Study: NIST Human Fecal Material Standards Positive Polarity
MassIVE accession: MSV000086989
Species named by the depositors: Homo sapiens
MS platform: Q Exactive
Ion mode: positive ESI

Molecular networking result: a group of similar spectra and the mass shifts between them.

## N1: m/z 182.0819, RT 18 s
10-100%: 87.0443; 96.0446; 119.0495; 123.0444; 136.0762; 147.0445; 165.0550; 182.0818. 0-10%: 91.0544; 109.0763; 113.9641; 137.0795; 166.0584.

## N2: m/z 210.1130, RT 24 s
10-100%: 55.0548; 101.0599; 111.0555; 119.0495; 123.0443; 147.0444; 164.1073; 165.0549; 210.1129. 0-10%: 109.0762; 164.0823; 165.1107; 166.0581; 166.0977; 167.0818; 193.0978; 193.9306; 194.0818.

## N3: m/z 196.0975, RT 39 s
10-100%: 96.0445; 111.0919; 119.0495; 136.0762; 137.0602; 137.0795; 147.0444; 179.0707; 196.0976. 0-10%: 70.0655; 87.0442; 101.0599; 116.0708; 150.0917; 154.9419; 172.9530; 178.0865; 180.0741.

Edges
N3 - N1: 14.0157 (+CH2)
N2 - N1: 28.0311 (+C2H4)

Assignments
N3: [M+H]+ of C10H13NO3. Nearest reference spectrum Tyrosine methyl ester, COC(=O)C(N)Cc1ccc(O)cc1; the fit is partial, so an isomer is as likely.
N1: Level 3: C9H11NO3 | [M+H]+ | Tyrosine or isomer | NC(Cc1ccc(O)cc1)C(=O)O
N2: Likely formula C11H15NO3 ([M+H]+, ion C11H16NO3+).
